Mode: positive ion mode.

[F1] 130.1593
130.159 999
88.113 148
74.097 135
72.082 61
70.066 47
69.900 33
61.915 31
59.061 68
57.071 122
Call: Composition C8H20N+; not identified further. Likely class: Organonitrogen compounds. Eluted at 14.4 min.
Peaks:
57.071 C4H9+ (C4H11N lost)
72.082 C4H10N+ (C4H10 lost)
74.097 C4H12N+ (C4H8 lost)
88.113 C5H14N+ (C3H6 lost)
130.159 C8H20N+ precursor

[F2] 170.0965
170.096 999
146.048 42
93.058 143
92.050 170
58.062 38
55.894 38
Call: Composition C12H12N+; not identified further. Likely class: Benzene and substituted derivatives. Eluted at 10.6 min.
Peaks:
92.050 C6H6N+ (C6H6 lost)
93.058 C6H7N+•
170.096 C12H12N+ precursor

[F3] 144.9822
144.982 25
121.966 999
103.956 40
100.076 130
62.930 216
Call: Unassigned. Eluted at 14.5 min.

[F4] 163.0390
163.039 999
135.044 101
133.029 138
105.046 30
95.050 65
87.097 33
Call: Ion C9H7O3+, likely [M+H]+ of C9H6O3; structure open. Eluted at 11.1 min.
Ranked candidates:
4-Methylphthalic anhydride, Cc1ccc2c(c1)C(=O)OC2=O as [M+H]+: 0.44
3-hydroxy-4-methoxy-3H-2-benzofuran-1-one, COc1cccc2c1C(O)OC2=O as [M+H-H2O]+: 0.06
3-hydroxy-7-methoxy-3H-2-benzofuran-1-one, COc1cccc2c1C(=O)OC2O as [M+H-H2O]+: 0.04
not listed: 0.46
Peaks:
133.029 C8H5O2+ (CH2O lost)
135.044 C8H7O2+ (CO lost)
163.039 C9H7O3+ precursor

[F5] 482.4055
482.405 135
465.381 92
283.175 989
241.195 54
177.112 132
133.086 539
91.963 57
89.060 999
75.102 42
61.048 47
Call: Ion C25H56NO7+, likely [M+NH4]+ of C25H52O7; structure open. Likely class: Organooxygen compounds. Eluted at 12.2 min.
Ranked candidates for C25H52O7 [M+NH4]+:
CCCCCCCCCCCCCOCCOCCOCCOCCOCCOCCO: 0.28
CCCCCCCCCCCC(C)OCCOCCOCCOCCOCCOCCO (in silico): 0.06
not listed: 0.66
Peaks:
241.195 C18H25+
283.175 C12H27O7+
482.405 C25H56NO7+ precursor

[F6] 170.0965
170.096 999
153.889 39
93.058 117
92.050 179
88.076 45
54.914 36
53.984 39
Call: Composition C12H12N+; not identified further. Likely class: Benzene and substituted derivatives. Eluted at 9.3 min.
Peaks:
92.050 C6H6N+ (C6H6 lost)
93.058 C6H7N+•
170.096 C12H12N+ precursor

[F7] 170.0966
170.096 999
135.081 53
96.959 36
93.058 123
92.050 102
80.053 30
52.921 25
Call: Composition C12H12N+; not identified further. Likely class: Benzene and substituted derivatives. Eluted at 11.9 min.
Peaks:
92.050 C6H6N+ (C6H6 lost)
93.058 C6H7N+•
170.096 C12H12N+ precursor

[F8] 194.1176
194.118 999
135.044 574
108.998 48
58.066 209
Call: Ion C11H16NO2+, likely [M+H]+ of C11H15NO2; structure open. Eluted at 12.0 min.
Ranked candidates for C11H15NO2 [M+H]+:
1,3-Benzodioxolylbutanamine, CCC(N)Cc1ccc2c(c1)OCO2: 0.15
3-[[ethyl(methyl)amino]methyl]benzoic acid, CCN(C)Cc1cccc(C(=O)O)c1: 0.04
not listed: 0.81
Peaks:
58.066 C3H8N+
135.044 C8H7O2+ (C3H9N lost)
194.118 C11H16NO2+ precursor

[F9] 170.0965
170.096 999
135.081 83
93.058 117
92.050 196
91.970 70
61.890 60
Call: Composition C12H12N+; not identified further. Eluted at 11.7 min.
Peaks:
92.050 C6H6N+ (C6H6 lost)
93.058 C6H7N+•
170.096 C12H12N+ precursor

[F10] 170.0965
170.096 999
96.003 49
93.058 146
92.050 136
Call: Composition C12H12N+; not identified further. Eluted at 11.5 min.
Peaks:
92.050 C6H6N+ (C6H6 lost)
93.058 C6H7N+•
170.096 C12H12N+ precursor

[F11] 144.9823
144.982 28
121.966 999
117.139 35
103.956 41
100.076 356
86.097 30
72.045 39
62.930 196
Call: Not annotated. Eluted at 14.6 min.

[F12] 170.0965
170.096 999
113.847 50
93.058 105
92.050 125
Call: Composition C12H12N+; not identified further. Eluted at 10.9 min.
Peaks:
92.050 C6H6N+ (C6H6 lost)
93.058 C6H7N+•
170.096 C12H12N+ precursor

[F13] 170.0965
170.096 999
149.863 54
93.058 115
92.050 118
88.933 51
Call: Composition C12H12N+; not identified further. Likely class: Benzene and substituted derivatives. Eluted at 11.4 min.
Peaks:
92.050 C6H6N+ (C6H6 lost)
93.058 C6H7N+•
170.096 C12H12N+ precursor

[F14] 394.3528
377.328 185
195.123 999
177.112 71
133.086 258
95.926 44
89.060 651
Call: Ion C21H48NO5+, likely [M+NH4]+ of C21H44O5; structure open. Likely class: Organooxygen compounds. Eluted at 12.3 min.
Ranked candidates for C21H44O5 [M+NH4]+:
2-[2-[2-(2-tridecoxyethoxy)ethoxy]ethoxy]ethanol, CCCCCCCCCCCCCOCCOCCOCCOCCO: 0.13
2-[2-[2-(2-tridecan-7-yloxyethoxy)ethoxy]ethoxy]ethanol, CCCCCCC(CCCCCC)OCCOCCOCCOCCO: 0.06
CCCCCCCCCCCC(C)OCCOCCOCCOCCO (in silico): 0.04
not listed: 0.77
Peaks:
195.123 C8H19O5+

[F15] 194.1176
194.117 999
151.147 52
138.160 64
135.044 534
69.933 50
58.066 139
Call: Ion C11H16NO2+, likely [M+H]+ of C11H15NO2; structure open. Eluted at 14.9 min.
Ranked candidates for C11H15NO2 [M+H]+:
1,3-Benzodioxolylbutanamine, CCC(N)Cc1ccc2c(c1)OCO2: 0.16
not listed: 0.84
Peaks:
58.066 C3H8N+
135.044 C8H7O2+ (C3H9N lost)
194.117 C11H16NO2+ precursor

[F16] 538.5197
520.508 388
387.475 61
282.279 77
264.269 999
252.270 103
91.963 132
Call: Fragments are those of a ceramide. Mass fits Cer 18:1;O2/16:0, C34H67NO3, as [M+H]+. Double-bond positions are not determined. Eluted at 14.1 min.
Peaks:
252.270 C17H34N+
264.269 C18H34N+
282.279 C18H36NO+
520.508 C34H66NO2+ (H2O lost)

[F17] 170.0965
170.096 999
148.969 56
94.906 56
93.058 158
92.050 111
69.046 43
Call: Composition C12H12N+; not identified further. Likely class: Benzene and substituted derivatives. Eluted at 11.2 min.
Peaks:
92.050 C6H6N+ (C6H6 lost)
93.058 C6H7N+•
170.096 C12H12N+ precursor

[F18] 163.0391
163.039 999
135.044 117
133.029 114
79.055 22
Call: Ion C9H7O3+, likely [M+H]+ of C9H6O3; structure open. Eluted at 9.2 min.
Ranked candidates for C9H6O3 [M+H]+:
2-oxo-3H-1-benzofuran-3-carbaldehyde, O=CC1C(=O)Oc2ccccc21: 0.10
1,4-benzodioxine-5-carbaldehyde, O=Cc1cccc2c1OC=CO2: 0.05
3,7a-dihydroindene-1,2,7-trione, O=C1CC2=CC=CC(=O)C2C1=O: 0.05
not listed: 0.80
Peaks:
79.055 C6H7+ (C3O3 lost)
133.029 C8H5O2+ (CH2O lost)
135.044 C8H7O2+ (CO lost)
163.039 C9H7O3+ precursor

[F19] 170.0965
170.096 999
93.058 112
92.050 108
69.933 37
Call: Composition C12H12N+; not identified further. Eluted at 10.2 min.
Peaks:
92.050 C6H6N+ (C6H6 lost)
93.058 C6H7N+•
170.096 C12H12N+ precursor

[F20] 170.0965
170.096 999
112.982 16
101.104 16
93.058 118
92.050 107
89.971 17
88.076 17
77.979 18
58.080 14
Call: Composition C12H12N+; not identified further. Likely class: Benzene and substituted derivatives. Eluted at 10.6 min.
Peaks:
92.050 C6H6N+ (C6H6 lost)
93.058 C6H7N+•
170.096 C12H12N+ precursor

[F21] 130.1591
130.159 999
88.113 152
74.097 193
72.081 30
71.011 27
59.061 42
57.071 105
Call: Composition C8H20N+; not identified further. Likely class: Organonitrogen compounds. Eluted at 13.7 min.
Peaks:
57.071 C4H9+ (C4H11N lost)
72.081 C4H10N+ (C4H10 lost)
74.097 C4H12N+ (C4H8 lost)
88.113 C5H14N+ (C3H6 lost)
130.159 C8H20N+ precursor

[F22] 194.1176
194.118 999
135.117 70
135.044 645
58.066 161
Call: Composition C11H16NO2+; not identified further. Eluted at 12.5 min.
Peaks:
135.044 C8H7O2+ (C3H9N lost)
135.117 C10H15+ (CHNO2 lost)
194.118 C11H16NO2+ precursor

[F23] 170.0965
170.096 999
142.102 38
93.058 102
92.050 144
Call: Composition C12H12N+; not identified further. Eluted at 9.6 min.
Peaks:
92.050 C6H6N+ (C6H6 lost)
93.058 C6H7N+•
170.096 C12H12N+ precursor

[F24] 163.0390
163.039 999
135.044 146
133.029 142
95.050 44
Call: Composition C9H7O3+; not identified further. Eluted at 10.3 min.
Ranked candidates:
3-hydroxy-4-methoxy-3H-2-benzofuran-1-one, COc1cccc2c1C(O)OC2=O as [M+H-H2O]+: 0.22
3-hydroxy-5-methoxy-3H-2-benzofuran-1-one, COc1ccc2c(c1)C(O)OC2=O as [M+H-H2O]+: 0.08
1-benzofuran-3-yl formate, O=COc1coc2ccccc12 as [M+H]+: 0.05
not listed: 0.65
Peaks:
133.029 C8H5O2+ (CH2O lost)
135.044 C8H7O2+ (CO lost)
163.039 C9H7O3+ precursor

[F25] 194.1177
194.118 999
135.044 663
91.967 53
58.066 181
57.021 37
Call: Ion C11H16NO2+, likely [M+H]+ of C11H15NO2; structure open. Eluted at 14.9 min.
Ranked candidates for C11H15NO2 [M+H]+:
1,3-Benzodioxolylbutanamine, CCC(N)Cc1ccc2c(c1)OCO2: 0.15
not listed: 0.85
Peaks:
58.066 C3H8N+
135.044 C8H7O2+ (C3H9N lost)
194.118 C11H16NO2+ precursor

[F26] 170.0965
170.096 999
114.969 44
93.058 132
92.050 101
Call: Composition C12H12N+; not identified further. Eluted at 11.2 min.
Peaks:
92.050 C6H6N+ (C6H6 lost)
93.058 C6H7N+•
170.096 C12H12N+ precursor

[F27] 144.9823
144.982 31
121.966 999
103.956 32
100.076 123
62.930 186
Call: Unknown. Eluted at 14.5 min.

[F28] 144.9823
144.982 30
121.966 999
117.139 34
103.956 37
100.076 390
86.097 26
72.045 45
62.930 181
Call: Unknown. Eluted at 14.6 min.

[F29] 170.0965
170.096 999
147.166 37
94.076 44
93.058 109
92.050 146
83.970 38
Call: Composition C12H12N+; not identified further. Likely class: Benzene and substituted derivatives. Eluted at 10.8 min.
Peaks:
92.050 C6H6N+ (C6H6 lost)
93.058 C6H7N+•
170.096 C12H12N+ precursor

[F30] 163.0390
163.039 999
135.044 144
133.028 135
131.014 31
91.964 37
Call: Composition C9H7O3+; not identified further. Eluted at 9.4 min.
Ranked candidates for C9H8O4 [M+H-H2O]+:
3-hydroxy-4-methoxy-3H-2-benzofuran-1-one, COc1cccc2c1C(O)OC2=O: 0.28
not listed: 0.72
Peaks:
133.028 C8H5O2+ (CH2O lost)
135.044 C8H7O2+ (CO lost)
163.039 C9H7O3+ precursor

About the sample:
Organism or sample type: Pueraria montana var. lobata
MS platform: orbitrap Q-Exactive focus
Preparation in this study: Freeze-dried aqueous decoction of roots dissolved in KBR buffer (200 µg/mL), exposed to jejunum in Ussing chambers for 100 min; UHPLC BEH C18, water/acetonitrile with formic acid, Q-Exactive Focus, positive MS/MS.
Run type: standard
Study: 2107 absorption Pueraria montana lobata
